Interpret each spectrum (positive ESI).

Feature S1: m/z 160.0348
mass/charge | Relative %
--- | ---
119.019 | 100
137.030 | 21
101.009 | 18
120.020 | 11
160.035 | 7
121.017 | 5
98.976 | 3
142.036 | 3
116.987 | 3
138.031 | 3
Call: Not annotated. Retention 82 s.

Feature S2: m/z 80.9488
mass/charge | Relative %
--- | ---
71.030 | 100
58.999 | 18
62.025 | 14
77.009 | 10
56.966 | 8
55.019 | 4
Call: Unknown. Retention 83 s.

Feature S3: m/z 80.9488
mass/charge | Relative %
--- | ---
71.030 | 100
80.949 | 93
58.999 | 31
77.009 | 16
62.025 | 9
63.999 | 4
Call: Unassigned. Retention 70 s.

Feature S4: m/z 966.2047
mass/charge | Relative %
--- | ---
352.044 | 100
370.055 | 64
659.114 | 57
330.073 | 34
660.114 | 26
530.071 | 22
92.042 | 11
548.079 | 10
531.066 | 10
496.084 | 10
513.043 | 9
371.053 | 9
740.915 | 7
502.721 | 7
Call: Not annotated. Retention 88 s.

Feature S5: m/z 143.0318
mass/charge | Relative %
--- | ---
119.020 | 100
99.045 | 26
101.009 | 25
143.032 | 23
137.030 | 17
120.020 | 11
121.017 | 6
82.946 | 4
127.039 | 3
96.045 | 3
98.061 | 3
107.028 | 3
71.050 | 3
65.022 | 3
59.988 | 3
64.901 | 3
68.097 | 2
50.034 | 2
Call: Unassigned. Retention 78 s.

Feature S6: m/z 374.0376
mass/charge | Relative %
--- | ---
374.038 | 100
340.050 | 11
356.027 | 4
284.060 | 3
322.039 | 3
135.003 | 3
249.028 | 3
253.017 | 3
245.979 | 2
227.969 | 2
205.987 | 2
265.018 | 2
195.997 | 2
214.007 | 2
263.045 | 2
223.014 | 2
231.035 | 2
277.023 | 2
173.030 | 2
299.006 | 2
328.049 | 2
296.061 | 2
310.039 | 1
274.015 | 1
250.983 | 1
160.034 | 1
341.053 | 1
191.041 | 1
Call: No annotation. Retention 82 s.

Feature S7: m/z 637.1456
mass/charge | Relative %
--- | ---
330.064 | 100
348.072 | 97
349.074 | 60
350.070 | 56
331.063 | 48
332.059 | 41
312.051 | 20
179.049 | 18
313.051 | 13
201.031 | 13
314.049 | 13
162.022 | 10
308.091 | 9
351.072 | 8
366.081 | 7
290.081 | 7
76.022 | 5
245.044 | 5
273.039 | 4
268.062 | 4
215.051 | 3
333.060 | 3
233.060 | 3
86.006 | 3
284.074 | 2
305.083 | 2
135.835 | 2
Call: No annotation. Retention 86 s.

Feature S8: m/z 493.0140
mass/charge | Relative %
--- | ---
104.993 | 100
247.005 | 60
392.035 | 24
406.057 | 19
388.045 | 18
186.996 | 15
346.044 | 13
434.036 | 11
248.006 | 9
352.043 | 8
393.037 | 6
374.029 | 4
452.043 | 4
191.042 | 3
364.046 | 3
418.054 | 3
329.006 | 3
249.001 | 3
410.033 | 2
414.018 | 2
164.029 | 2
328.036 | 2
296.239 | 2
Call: Unknown. Retention 82 s.

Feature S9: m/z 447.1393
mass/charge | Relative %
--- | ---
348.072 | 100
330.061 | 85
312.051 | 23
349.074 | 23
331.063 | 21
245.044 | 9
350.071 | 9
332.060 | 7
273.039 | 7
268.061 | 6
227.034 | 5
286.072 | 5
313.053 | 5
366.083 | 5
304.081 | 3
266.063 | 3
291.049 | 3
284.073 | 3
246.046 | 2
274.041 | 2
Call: Not annotated. Retention 86 s.

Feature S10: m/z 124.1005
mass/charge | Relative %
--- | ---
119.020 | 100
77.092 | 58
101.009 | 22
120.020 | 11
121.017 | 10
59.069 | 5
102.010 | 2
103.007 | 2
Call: No annotation. Retention 87 s.

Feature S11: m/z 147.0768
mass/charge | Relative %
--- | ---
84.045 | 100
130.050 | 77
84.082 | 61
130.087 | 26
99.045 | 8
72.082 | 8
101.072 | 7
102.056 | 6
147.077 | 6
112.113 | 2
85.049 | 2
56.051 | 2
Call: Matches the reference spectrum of Glutamine. Formula C5H10N2O3, ion [M+H]+, structure N=C(O)CCC(N)C(=O)O. A positional isomer or stereoisomer could give the same spectrum. (Organic acids and derivatives > Carboxylic acids and derivatives). Retention 76 s.
Fragment ions: 147.077 = C5H11N2O3+ (precursor) | 130.050 = C5H8NO3+ (loss of NH3) | 102.056 = C4H8NO2+ (loss of CH3NO) | 101.072 = C4H9N2O+ (loss of CH2O2) | 84.045 = C4H6NO+ (loss of CH5NO2) | 56.051 = C3H6N+ (loss of C2H5NO3)

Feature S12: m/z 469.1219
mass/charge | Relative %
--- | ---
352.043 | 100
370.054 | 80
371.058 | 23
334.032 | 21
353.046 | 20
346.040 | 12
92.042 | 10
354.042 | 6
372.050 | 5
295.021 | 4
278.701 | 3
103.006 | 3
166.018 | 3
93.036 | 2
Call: Unassigned. Retention 88 s.

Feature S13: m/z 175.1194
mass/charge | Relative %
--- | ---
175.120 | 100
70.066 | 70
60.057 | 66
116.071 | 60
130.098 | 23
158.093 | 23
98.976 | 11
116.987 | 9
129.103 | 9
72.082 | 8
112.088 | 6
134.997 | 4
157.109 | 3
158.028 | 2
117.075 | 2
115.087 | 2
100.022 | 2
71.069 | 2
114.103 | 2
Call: Level 2: Arginine | C6H14N4O2 | [M+H]+ | C(=O)(O)C(N)CCCNC(=N)N. (Organic acids and derivatives / Carboxylic acids and derivatives). Retention 89 s.
Fragment ions: 175.120 = C6H15N4O2+ (precursor) | 158.093 = C6H12N3O2+ (loss of NH3) | 157.109 = C6H13N4O+ (loss of H2O) | 130.098 = C5H12N3O+ (loss of CH3NO) | 116.071 = C5H10NO2+ (loss of CH5N3) | 115.087 = C5H11N2O+ (loss of CH4N2O) | 114.103 = C5H12N3+ (loss of CH3NO2) | 112.088 = C5H10N3+ (loss of CH5NO2) | 72.082 = C4H10N+ (loss of C2H5N3O2) | 70.066 = C4H8N+ (loss of C2H7N3O2)

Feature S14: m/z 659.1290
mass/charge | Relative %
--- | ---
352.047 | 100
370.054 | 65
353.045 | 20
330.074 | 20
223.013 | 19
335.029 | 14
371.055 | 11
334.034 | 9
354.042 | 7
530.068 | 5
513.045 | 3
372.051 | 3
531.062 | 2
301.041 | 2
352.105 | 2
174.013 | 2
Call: Unknown. Retention 84 s.

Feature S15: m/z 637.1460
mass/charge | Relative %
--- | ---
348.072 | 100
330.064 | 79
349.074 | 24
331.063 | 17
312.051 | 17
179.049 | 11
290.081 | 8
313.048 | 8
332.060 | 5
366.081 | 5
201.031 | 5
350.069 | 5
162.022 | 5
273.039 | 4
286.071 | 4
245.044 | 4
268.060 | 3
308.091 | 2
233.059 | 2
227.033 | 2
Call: No confident match or formula. Retention 84 s.

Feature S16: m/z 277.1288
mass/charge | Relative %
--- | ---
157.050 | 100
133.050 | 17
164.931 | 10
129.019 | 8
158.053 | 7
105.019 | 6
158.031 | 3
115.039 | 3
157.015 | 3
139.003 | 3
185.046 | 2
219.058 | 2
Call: Level 2: Triethyl citrate | C12H20O7 | [M+H]+ | CCOC(=O)CC(O)(CC(=O)OCC)C(=O)OCC Isomers are not excluded. (Organic acids and derivatives > Carboxylic acids and derivatives). Retention 69 s.
Fragment ions: 157.050 = C7H9O4+ (loss of C5H12O3) | 133.050 = C5H9O4+ (loss of C7H12O3) | 129.019 = C5H5O4+ (loss of C7H16O3) | 115.039 = C5H7O3+ (loss of C7H14O4) | 105.019 = C3H5O4+ (loss of C9H16O3)

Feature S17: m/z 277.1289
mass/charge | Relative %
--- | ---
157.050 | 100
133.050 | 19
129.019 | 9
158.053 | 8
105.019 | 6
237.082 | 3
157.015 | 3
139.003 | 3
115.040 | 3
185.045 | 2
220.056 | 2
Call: Level 2: Triethyl citrate | C12H20O7 | [M+H]+ | CCOC(=O)CC(O)(CC(=O)OCC)C(=O)OCC. Compound class: Organic acids and derivatives / Carboxylic acids and derivatives. Retention 82 s.
Fragment ions: 157.050 = C7H9O4+ (loss of C5H12O3) | 133.050 = C5H9O4+ (loss of C7H12O3) | 129.019 = C5H5O4+ (loss of C7H16O3) | 115.040 = C5H7O3+ (loss of C7H14O4) | 105.019 = C3H5O4+ (loss of C9H16O3)

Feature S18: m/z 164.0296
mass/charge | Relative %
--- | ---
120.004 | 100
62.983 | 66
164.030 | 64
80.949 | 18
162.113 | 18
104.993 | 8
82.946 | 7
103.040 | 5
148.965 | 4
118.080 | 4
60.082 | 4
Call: Unassigned. Retention 78 s.

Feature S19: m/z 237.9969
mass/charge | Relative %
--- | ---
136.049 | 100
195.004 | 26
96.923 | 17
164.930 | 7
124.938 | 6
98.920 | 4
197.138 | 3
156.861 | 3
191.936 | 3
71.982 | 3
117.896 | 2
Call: Not annotated. Retention 71 s.

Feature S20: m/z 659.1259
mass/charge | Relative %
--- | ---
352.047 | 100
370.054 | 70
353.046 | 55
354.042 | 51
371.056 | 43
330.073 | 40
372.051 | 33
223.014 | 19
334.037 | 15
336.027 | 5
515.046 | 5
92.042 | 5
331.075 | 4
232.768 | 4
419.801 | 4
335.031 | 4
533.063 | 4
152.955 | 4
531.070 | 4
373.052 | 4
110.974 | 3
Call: No annotation. Retention 88 s.

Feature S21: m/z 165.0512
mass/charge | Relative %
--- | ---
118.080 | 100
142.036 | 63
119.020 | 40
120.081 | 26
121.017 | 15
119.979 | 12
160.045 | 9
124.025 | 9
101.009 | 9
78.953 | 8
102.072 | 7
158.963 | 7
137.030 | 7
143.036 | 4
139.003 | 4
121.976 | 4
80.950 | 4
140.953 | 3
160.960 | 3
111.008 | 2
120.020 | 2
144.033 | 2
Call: Unknown. Retention 85 s.

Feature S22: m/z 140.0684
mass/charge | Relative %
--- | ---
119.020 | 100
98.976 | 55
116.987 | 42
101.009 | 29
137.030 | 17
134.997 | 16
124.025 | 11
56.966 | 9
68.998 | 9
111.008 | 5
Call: Unknown. Retention 85 s.

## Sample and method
Source: Homo sapiens
Instrument: Q Exactive
Material: cultured cells
Project: Data for: Short-chain fatty acids activate acetyltransferase p300/CBP
Accession: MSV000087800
